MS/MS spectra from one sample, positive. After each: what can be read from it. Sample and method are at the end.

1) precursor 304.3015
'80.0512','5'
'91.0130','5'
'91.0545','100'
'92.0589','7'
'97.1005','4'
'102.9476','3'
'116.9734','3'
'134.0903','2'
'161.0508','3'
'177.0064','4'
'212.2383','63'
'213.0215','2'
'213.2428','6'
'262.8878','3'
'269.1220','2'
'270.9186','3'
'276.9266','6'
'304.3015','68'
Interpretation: Benzododecinium, CCCCCCCCCCCC[N+](C)(C)Cc1ccccc1 or a close isomer (C21H38N, [M]+). Likely class: Benzene and substituted derivatives. Estimated probability 0.91. Retention time: 363 s.
Structure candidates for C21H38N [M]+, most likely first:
Benzododecinium, CCCCCCCCCCCC[N+](C)(C)Cc1ccccc1 46%
not listed 54%

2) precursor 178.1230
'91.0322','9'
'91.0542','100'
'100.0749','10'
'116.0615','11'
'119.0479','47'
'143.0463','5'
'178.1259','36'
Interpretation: The ion is C11H16NO+. Estimated probability 1.00. Retention time: 255 s.

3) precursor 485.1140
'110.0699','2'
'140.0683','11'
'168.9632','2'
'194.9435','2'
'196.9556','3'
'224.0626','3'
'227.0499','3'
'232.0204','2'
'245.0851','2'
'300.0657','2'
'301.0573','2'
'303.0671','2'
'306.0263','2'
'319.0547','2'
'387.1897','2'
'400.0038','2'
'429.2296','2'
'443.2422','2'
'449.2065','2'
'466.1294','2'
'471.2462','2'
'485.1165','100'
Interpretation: The ion is C23H21F3N2NaO3S+. Another ion of the same compound would help confirm this. Estimated probability 0.90. Retention time: 269 s.

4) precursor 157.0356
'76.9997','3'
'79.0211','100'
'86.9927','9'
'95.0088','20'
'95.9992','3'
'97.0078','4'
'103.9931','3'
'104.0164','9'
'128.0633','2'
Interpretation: The ion is C4H13O2S2+. Estimated probability 0.97. Retention time: 175 s.

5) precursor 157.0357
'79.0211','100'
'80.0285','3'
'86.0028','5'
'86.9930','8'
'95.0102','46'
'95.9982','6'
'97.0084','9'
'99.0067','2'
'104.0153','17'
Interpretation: The ion is C4H13O2S2+. Estimated probability 0.97. Retention time: 133 s.

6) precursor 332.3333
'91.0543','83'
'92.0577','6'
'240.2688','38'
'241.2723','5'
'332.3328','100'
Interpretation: Benzyl-dimethyl-tetradecylammonium, CCCCCCCCCCCCCC[N+](C)(C)Cc1ccccc1 or a close isomer (C23H42N, [M]+). Likely class: Benzene and substituted derivatives. Estimated probability 0.94. Retention time: 239 s.
Structure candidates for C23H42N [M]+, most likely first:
Benzyl-dimethyl-tetradecylammonium, CCCCCCCCCCCCCC[N+](C)(C)Cc1ccccc1 94%
not listed 6%

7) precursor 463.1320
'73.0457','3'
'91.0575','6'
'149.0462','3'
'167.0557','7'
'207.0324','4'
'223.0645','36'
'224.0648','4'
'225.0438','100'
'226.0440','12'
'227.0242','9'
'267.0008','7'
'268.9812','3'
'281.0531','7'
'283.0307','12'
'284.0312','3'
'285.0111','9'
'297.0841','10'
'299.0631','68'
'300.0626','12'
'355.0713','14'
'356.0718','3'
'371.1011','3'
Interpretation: The ion is C23H22F3N2O3S+. Estimated probability 0.92. Retention time: 268 s.

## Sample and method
Mass spectrometer: Maxis II HD Bruker q-TOF
Sample metadata: run type: blank
Project: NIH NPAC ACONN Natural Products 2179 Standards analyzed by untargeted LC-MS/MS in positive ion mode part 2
Tags: Standards, Natural Products, NIH, Spectral libraries, Pure compounds
